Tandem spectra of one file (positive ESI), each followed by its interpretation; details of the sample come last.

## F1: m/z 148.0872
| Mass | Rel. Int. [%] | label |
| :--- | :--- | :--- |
| 66.0341 | 16 | C4H4N+ loss of C4H6N2 |
| 67.0294 | 100 | C3H3N2+ loss of C5H7N |
| 81.0448 | 5 | C4H5N2+ loss of C4H5N |
| 106.9045 | 5 |  |
| 107.0604 | 32 | C6H7N2+ loss of C2H3N |
| 108.0556 | 8 | C5H6N3+ loss of C3H4 |
| 108.0682 | 20 | C6H8N2+• |
| 109.0760 | 8 | C6H9N2+ loss of C2HN |
| 122.0713 | 19 | C6H8N3+ loss of C2H2 |
| 123.9645 | 8 |  |
| 124.9678 | 5 |  |
| 125.0711 | 5 |  |
| 140.0821 | 6 |  |
| 148.0871 | 56 | precursor |
What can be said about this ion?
Composition C8H10N3+; not identified further. It comes off at 426 s.

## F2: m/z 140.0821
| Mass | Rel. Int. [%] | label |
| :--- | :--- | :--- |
| 56.0499 | 8 | C3H6N+ loss of C3H4N2O |
| 58.0292 | 9 | C2H4NO+ loss of C4H6N2 |
| 59.0608 | 10 | C2H7N2+ loss of C4H3NO |
| 74.0966 | 34 |  |
| 95.0603 | 15 | C5H7N2+ loss of CH3NO |
| 97.0760 | 10 | C5H9N2+ loss of HNCO |
| 98.0713 | 100 | C4H8N3+ loss of C2H2O |
| 98.0964 | 8 |  |
| 99.0553 | 14 | C4H7N2O+ loss of C2H3N |
| 99.0917 | 9 |  |
| 100.0505 | 9 | C3H6N3O+ loss of C3H4 |
| 116.9720 | 17 |  |
| 122.0714 | 46 | C6H8N3+ loss of H2O |
| 140.0821 | 37 | precursor |
What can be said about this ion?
C6H10N3O+; most likely C6H9N3O as [M+H]+. No structure assigned. It comes off at 430 s.

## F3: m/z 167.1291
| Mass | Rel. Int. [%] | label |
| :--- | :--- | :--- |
| 59.0608 | 10 | C2H7N2+ loss of C6H8N2 |
| 70.0654 | 5 | C4H8N+ loss of C4H7N3 |
| 84.0808 | 5 | C5H10N+ loss of C3H5N3 |
| 85.0760 | 6 | C4H9N2+ loss of C4H6N2 |
| 109.0650 | 5 |  |
| 109.0761 | 15 | C6H9N2+ loss of C2H6N2 |
| 111.0917 | 13 | C6H11N2+ loss of C2H4N2 |
| 122.0713 | 6 | C6H8N3+ loss of C2H7N |
| 124.0871 | 24 | C6H10N3+ loss of C2H5N |
| 125.0823 | 100 | C5H9N4+ loss of C3H6 |
| 126.0856 | 6 |  |
| 126.1028 | 7 | C6H12N3+ loss of C2H3N |
| 150.1027 | 12 | C8H12N3+ loss of NH3 |
| 167.1292 | 15 | precursor |
Annotation?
Composition C8H15N4+; not identified further. It comes off at 433 s.

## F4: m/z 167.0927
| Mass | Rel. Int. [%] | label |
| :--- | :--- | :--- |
| 59.0608 | 4 |  |
| 70.0654 | 2 |  |
| 83.0605 | 3 |  |
| 84.0808 | 3 |  |
| 85.0761 | 3 |  |
| 109.0761 | 9 | C6H9N2+ loss of CH2N2O |
| 111.0917 | 6 | C6H11N2+ loss of CN2O |
| 122.0714 | 3 |  |
| 124.0871 | 26 | C6H10N3+ loss of HNCO |
| 125.0823 | 100 | C5H9N4+ loss of C2H2O |
| 126.0856 | 5 |  |
| 126.1028 | 4 |  |
| 150.1026 | 7 |  |
| 167.0929 | 13 | precursor |
Which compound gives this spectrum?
C7H11N4O+; most likely C7H10N4O as [M+H]+. No structure assigned. It comes off at 441 s.
Ranked candidates for C7H10N4O [M+H]+: CC(=O)Nc1nc(C)nc(C)n1 (in silico): 6%; CC(=O)Nc1nnc(C)c(C)n1 (in silico): 5%; N-[6-(methylamino)pyrimidin-4-yl]acetamide, CNc1cc(NC(C)=O)ncn1: 4%; not listed: 85%

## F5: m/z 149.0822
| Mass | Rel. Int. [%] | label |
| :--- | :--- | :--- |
| 66.0342 | 3 |  |
| 67.0294 | 100 | C3H3N2+ loss of C4H6N2 |
| 68.0327 | 3 |  |
| 68.0498 | 2 |  |
| 107.0604 | 10 | C6H7N2+ loss of CH2N2 |
| 108.0556 | 5 | C5H6N3+ loss of C2H3N |
| 108.0682 | 10 | C6H8N2+• |
| 109.0635 | 3 |  |
| 109.0760 | 7 | C6H9N2+ loss of CN2 |
| 111.0792 | 2 |  |
| 122.0714 | 4 | C6H8N3+ loss of HCN |
| 149.0823 | 14 | precursor |
Annotation?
Composition C7H9N4+; not identified further. It comes off at 447 s.

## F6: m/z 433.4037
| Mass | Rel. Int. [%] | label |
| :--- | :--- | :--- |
| 55.0547 | 9 | C4H7+ |
| 57.0703 | 15 | C4H9+ |
| 67.0546 | 8 | C5H7+ |
| 69.0702 | 16 | C5H9+ |
| 81.0699 | 21 | C6H9+ |
| 83.0856 | 17 | C6H11+ |
| 85.0285 | 100 | C4H5O2+ |
| 95.0855 | 18 | C7H11+ |
| 97.0648 | 9 | C6H9O+ |
| 97.1011 | 9 | C7H13+ |
| 109.1013 | 10 | C8H13+ |
| 111.1170 | 9 | C8H15+ |
| 135.1171 | 8 | C10H15+ |
| 433.4037 | 64 | precursor |
Which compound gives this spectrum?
Tentative composition C29H53O2+. It comes off at 451 s.

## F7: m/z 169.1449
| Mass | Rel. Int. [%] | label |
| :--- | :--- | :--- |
| 59.0608 | 48 | C2H7N2+ loss of C6H10N2 |
| 83.0605 | 36 | C4H7N2+ loss of C4H10N2 |
| 85.0761 | 24 | C4H9N2+ loss of C4H8N2 |
| 98.0713 | 21 | C4H8N3+ loss of C4H9N |
| 100.1121 | 24 | C6H14N+ loss of C2H3N3 |
| 109.0650 | 18 |  |
| 110.0714 | 18 | C5H8N3+ loss of C3H9N |
| 111.0918 | 100 | C6H11N2+ loss of C2H6N2 |
| 124.0871 | 62 | C6H10N3+ loss of C2H7N |
| 125.0823 | 27 | C5H9N4+ loss of C3H8 |
| 126.0857 | 47 |  |
| 126.1028 | 19 | C6H12N3+ loss of C2H5N |
| 152.1183 | 19 | C8H14N3+ loss of NH3 |
| 169.1448 | 38 | precursor |
What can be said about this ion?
C8H17N4+; most likely C8H16N4 as [M+H]+. No structure assigned. It comes off at 454 s.

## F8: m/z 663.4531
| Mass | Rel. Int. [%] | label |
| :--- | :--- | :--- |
| 55.0291 | 6 |  |
| 57.0703 | 54 |  |
| 91.8884 | 12 |  |
| 131.9398 | 7 |  |
| 327.0775 | 30 | C18H16O4P+ |
| 383.1405 | 42 | C22H24O4P+ |
| 439.2028 | 44 | C26H32O4P+ |
| 440.2063 | 13 |  |
| 495.2655 | 100 | C30H40O4P+ loss of C12H24 |
| 496.2693 | 30 |  |
| 505.3251 | 6 |  |
| 551.3295 | 52 | C34H48O4P+ loss of C8H16 |
| 552.3315 | 15 |  |
| 607.3901 | 14 | C38H56O4P+ loss of C4H8 |
What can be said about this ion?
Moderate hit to Tris(2,4-di-tert-butylphenyl)phosphate, CC(C)(C)c1ccc(OP(=O)(Oc2ccc(C(C)(C)C)cc2C(C)(C)C)Oc2ccc(C(C)(C)C)cc2C(C)(C)C)c(C(C)(C)C)c1; C42H63O4P as [M+H]+. The formula is firmer than the structure. It comes off at 455 s.

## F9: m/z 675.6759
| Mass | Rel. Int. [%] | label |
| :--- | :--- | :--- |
| 57.0703 | 16 | C4H9+ |
| 69.0701 | 23 | C5H9+ |
| 71.0857 | 11 | C5H11+ |
| 81.0700 | 19 | C6H9+ |
| 83.0856 | 25 | C6H11+ |
| 95.0855 | 20 | C7H11+ |
| 97.1012 | 25 | C7H13+ |
| 100.0758 | 11 | C5H10NO+ |
| 111.1169 | 18 | C8H15+ |
| 121.1014 | 13 | C9H13+ |
| 303.3044 | 26 | C22H39+ |
| 321.3149 | 31 | C22H41O+ |
| 338.3413 | 100 | C22H44NO+ |
| 339.3452 | 25 |  |
Identity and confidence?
Composition C44H87N2O2+; not identified further. Class: Fatty Acyls. It comes off at 455 s.

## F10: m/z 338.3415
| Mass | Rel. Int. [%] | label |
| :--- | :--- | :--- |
| 57.0703 | 54 | C4H9+ |
| 69.0702 | 62 | C5H9+ |
| 71.0858 | 31 | C5H11+ |
| 81.0700 | 46 | C6H9+ |
| 83.0856 | 75 | C6H11+ |
| 95.0855 | 47 | C7H11+ |
| 97.1012 | 69 | C7H13+ |
| 109.1012 | 31 | C8H13+ |
| 111.1169 | 36 | C8H15+ |
| 121.1013 | 27 | C9H13+ |
| 135.1170 | 33 | C10H15+ |
| 303.3044 | 35 | C22H39+ loss of H2O + NH3 |
| 321.3149 | 41 | C22H41O+ loss of NH3 |
| 338.3415 | 100 | precursor |
Best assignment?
FA 22:1 amide, C22H43NO, [M+H]+ (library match). It comes off at 457 s.

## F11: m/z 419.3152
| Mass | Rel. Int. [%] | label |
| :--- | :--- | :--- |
| 57.0703 | 48 | C4H9+ |
| 69.0705 | 4 |  |
| 71.0858 | 100 | C5H11+ |
| 72.0892 | 6 |  |
| 72.8980 | 3 |  |
| 85.1013 | 45 | C6H13+ |
| 86.1047 | 3 |  |
| 97.0650 | 4 | C6H9O+ |
| 118.9510 | 3 |  |
| 127.1485 | 4 |  |
| 149.0235 | 75 | C8H5O3+ |
| 150.0271 | 9 |  |
| 167.0340 | 3 |  |
| 279.7835 | 3 |  |
Identity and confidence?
Precursor ion composition C26H43O4+; no structure assigned. It comes off at 460 s.

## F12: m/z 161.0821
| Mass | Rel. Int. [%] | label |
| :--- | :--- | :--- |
| 54.0343 | 23 | C3H4N+ loss of C5H5N3 |
| 79.0292 | 19 | C4H3N2+ loss of C4H6N2 |
| 80.0370 | 27 | C4H4N2+• |
| 81.0449 | 21 | C4H5N2+ loss of C4H4N2 |
| 82.0527 | 20 |  |
| 93.0447 | 26 | C5H5N2+ loss of C3H4N2 |
| 120.0558 | 88 | C6H6N3+ loss of C2H3N |
| 121.0635 | 100 | C6H7N3+• |
| 122.0713 | 42 | C6H8N3+ loss of C2HN |
| 123.0792 | 21 |  |
| 134.0714 | 14 | C7H8N3+ loss of HCN |
| 136.0872 | 18 |  |
| 138.0665 | 17 |  |
| 161.0822 | 86 | precursor |
What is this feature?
Composition C8H9N4+; not identified further. It comes off at 462 s.

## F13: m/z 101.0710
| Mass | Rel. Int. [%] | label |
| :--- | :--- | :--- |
| 56.0499 | 7 | C3H6N+ loss of CH3NO |
| 58.0656 | 12 | C3H8N+ loss of HNCO |
| 59.0608 | 100 | C2H7N2+ loss of C2H2O |
| 60.0448 | 21 | C2H6NO+ loss of C2H3N |
| 72.0810 | 3 |  |
| 84.0809 | 7 |  |
| 101.0710 | 7 | precursor |
What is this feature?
C4H9N2O+; most likely C4H8N2O as [M+H]+. No structure assigned. It comes off at 462 s.

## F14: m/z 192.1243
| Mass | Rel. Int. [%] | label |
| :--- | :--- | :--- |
| 67.0293 | 32 | C3H3N2+ loss of C6H11N3 |
| 68.0498 | 33 | C4H6N+ loss of C5H8N4 |
| 109.0761 | 65 | C6H9N2+ loss of C3H5N3 |
| 110.0713 | 60 | C5H8N3+ loss of C4H6N2 |
| 112.0870 | 50 | C5H10N3+ loss of C4H4N2 |
| 134.0714 | 38 | C7H8N3+ loss of C2H6N2 |
| 135.1171 | 33 |  |
| 136.0871 | 45 | C7H10N3+ loss of C2H4N2 |
| 149.0821 | 87 | C7H9N4+ loss of C2H5N |
| 150.0855 | 34 |  |
| 150.1026 | 51 | C8H12N3+ loss of CH2N2 |
| 151.0978 | 66 | C7H11N4+ loss of C2H3N |
| 175.0982 | 33 | C9H11N4+ loss of NH3 |
| 192.1246 | 100 | precursor |
What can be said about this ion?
Tentative composition C9H14N5+. It comes off at 464 s.

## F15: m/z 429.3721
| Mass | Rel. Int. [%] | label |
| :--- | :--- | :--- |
| 57.0703 | 8 | C4H9+ |
| 71.0857 | 8 | C5H11+ |
| 81.0700 | 10 | C6H9+ |
| 83.0856 | 6 | C6H11+ |
| 91.8871 | 4 |  |
| 91.8900 | 4 |  |
| 95.0855 | 6 | C7H11+ |
| 109.1012 | 6 | C8H13+ |
| 147.1170 | 4 |  |
| 163.1119 | 5 | C11H15O+ |
| 164.0832 | 44 | C10H12O2+• |
| 165.0911 | 100 | C10H13O2+ |
| 205.1226 | 9 | C13H17O2+ |
| 429.3727 | 34 | precursor |
Best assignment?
C29H49O2+; most likely C29H48O2 as [M+H]+. No structure assigned. It comes off at 464 s.
Ranked candidates for C29H48O2 [M+H]+: CC(=CCCC(C)CCCC1(C)CCc2c(C)c(O)c(C)c(C)c2O1)CCCC(C)C: 36%; Cc1c(C)c2c(c(C)c1O)CCC(C)(CCCC(C)CCCC(C)CCC1CC1C)O2: 4%; not listed: 60%

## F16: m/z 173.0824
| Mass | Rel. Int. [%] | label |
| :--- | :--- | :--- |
| 65.0263 | 25 | C4H3N+• |
| 68.0372 | 3 |  |
| 91.0290 | 6 | C5H3N2+ loss of C4H6N2 |
| 92.0368 | 100 | C5H4N2+• |
| 93.0447 | 5 | C5H5N2+ loss of C4H4N2 |
| 96.0317 | 3 |  |
| 106.0526 | 14 | C6H6N2+• |
| 110.0475 | 3 |  |
| 111.0553 | 9 |  |
| 132.0558 | 15 | C7H6N3+ loss of C2H3N |
| 133.0636 | 75 | C7H7N3+• |
| 134.0714 | 9 | C7H8N3+ loss of C2HN |
| 147.0792 | 17 | C8H9N3+• |
| 173.0824 | 14 | precursor |
What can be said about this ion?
Composition C9H9N4+; not identified further. May be an in-source fragment. It comes off at 475 s.

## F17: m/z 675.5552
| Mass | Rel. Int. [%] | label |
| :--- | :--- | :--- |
| 81.0700 | 8 | C6H9+ |
| 95.0854 | 8 | C7H11+ |
| 107.0855 | 7 | C8H11+ |
| 109.1012 | 5 | C8H13+ |
| 121.1013 | 6 | C9H13+ |
| 135.1171 | 11 | C10H15+ |
| 149.1326 | 6 | C11H17+ |
| 161.1326 | 8 | C12H17+ |
| 247.1687 | 6 | C16H23O2+ |
| 265.2525 | 6 | C18H33O+ |
| 283.2631 | 11 | C18H35O2+ |
| 339.2684 | 8 | C24H35O+ |
| 357.2786 | 100 | C24H37O2+ |
| 358.2819 | 26 |  |
What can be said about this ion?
C42H75O6+; most likely C42H74O6 as [M+H]+. No structure assigned. It comes off at 476 s.
Ranked candidates for C42H74O6 [M+H]+: CCCCCCC(O)CCCCCCCCCCC(=O)OC1CCC2(C)C(CCC3C2CC(O)C2(C)C(C(C)CCC(=O)O)CCC32)C1 (in silico): 8%; CCCCCCC(O)CCCCCCCCCCC(=O)OC1CCC2(C)C(C1)CC(O)C1C2CCC2(C)C(C(C)CCC(=O)O)CCC12 (in silico): 6%; not listed: 86%

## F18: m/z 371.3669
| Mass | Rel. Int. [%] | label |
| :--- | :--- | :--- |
| 69.0701 | 21 | C5H9+ |
| 81.0700 | 71 | C6H9+ |
| 83.0856 | 23 | C6H11+ |
| 95.0855 | 100 | C7H11+ |
| 97.1012 | 27 | C7H13+ |
| 107.0856 | 20 | C8H11+ |
| 109.1012 | 74 | C8H13+ |
| 111.1168 | 27 | C8H15+ |
| 121.1013 | 26 | C9H13+ |
| 123.1169 | 39 | C9H15+ |
| 135.1170 | 47 | C10H15+ |
| 149.1326 | 43 | C11H17+ |
| 163.1481 | 27 | C12H19+ |
| 371.3669 | 29 | precursor |
Best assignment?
Composition C27H47+; not identified further. Class: Steroids and steroid derivatives. It comes off at 478 s.

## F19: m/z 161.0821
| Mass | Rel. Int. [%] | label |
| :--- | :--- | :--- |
| 54.0343 | 22 | C3H4N+ loss of C5H5N3 |
| 79.0292 | 18 | C4H3N2+ loss of C4H6N2 |
| 80.0370 | 38 | C4H4N2+• |
| 81.0448 | 19 | C4H5N2+ loss of C4H4N2 |
| 82.0526 | 24 |  |
| 93.0447 | 25 | C5H5N2+ loss of C3H4N2 |
| 120.0557 | 81 | C6H6N3+ loss of C2H3N |
| 121.0635 | 100 | C6H7N3+• |
| 122.0713 | 46 | C6H8N3+ loss of C2HN |
| 123.0792 | 24 |  |
| 134.0714 | 14 | C7H8N3+ loss of HCN |
| 136.0872 | 24 |  |
| 138.0664 | 18 |  |
| 161.0821 | 87 | precursor |
What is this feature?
Composition C8H9N4+; not identified further. It comes off at 483 s.

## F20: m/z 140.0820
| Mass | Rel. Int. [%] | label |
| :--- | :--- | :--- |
| 56.0499 | 10 | C3H6N+ loss of C3H4N2O |
| 71.0606 | 10 | C3H7N2+ loss of C3H3NO |
| 82.0652 | 11 | C5H8N+ loss of CH2N2O |
| 95.0603 | 29 | C5H7N2+ loss of CH3NO |
| 97.0760 | 20 | C5H9N2+ loss of HNCO |
| 98.0712 | 100 | C4H8N3+ loss of C2H2O |
| 99.0553 | 15 | C4H7N2O+ loss of C2H3N |
| 99.0916 | 13 |  |
| 100.0505 | 25 | C3H6N3O+ loss of C3H4 |
| 108.0682 | 10 |  |
| 116.9719 | 19 |  |
| 122.0713 | 50 | C6H8N3+ loss of H2O |
| 123.0917 | 19 |  |
| 140.0821 | 27 | precursor |
What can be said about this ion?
C6H10N3O+; most likely C6H9N3O as [M+H]+. No structure assigned. It comes off at 485 s.

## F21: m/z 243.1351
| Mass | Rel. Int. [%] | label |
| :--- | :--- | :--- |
| 81.0701 | 9 | C6H9+ loss of C6H6N6 |
| 107.0857 | 6 | C8H11+ loss of C4H4N6 |
| 120.0559 | 7 | C6H6N3+ loss of C6H9N3 |
| 136.0872 | 7 | C7H10N3+ loss of C5H5N3 |
| 161.0821 | 79 | C8H9N4+ loss of C4H6N2 |
| 162.0854 | 7 |  |
| 163.1484 | 11 |  |
| 179.0928 | 22 |  |
| 180.1752 | 9 |  |
| 202.1091 | 100 | C10H12N5+ loss of C2H3N |
| 203.1129 | 10 |  |
| 220.1191 | 69 |  |
| 226.1800 | 26 |  |
| 243.1355 | 20 | precursor |
Which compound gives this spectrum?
Composition C12H15N6+; not identified further. This ion alone may not settle the call. It comes off at 486 s.

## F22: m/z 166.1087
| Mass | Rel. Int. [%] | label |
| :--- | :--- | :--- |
| 67.0293 | 2 |  |
| 83.0604 | 2 |  |
| 109.0761 | 3 |  |
| 122.0714 | 3 |  |
| 124.0871 | 11 | C6H10N3+ loss of CH2N2 |
| 125.0823 | 100 | C5H9N4+ loss of C2H3N |
| 126.0856 | 3 |  |
| 149.0822 | 6 | C7H9N4+ loss of NH3 |
| 150.1026 | 4 |  |
| 166.1087 | 11 | precursor |
Identity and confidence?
Composition C7H12N5+; not identified further. It comes off at 487 s.

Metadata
Sample origin: Homo sapiens
MS platform: Q Exactive
Clinical group: schizophrenia
Material: stool
Method: positive mode, Q Exactive
Study: Schizophrenia and aging study
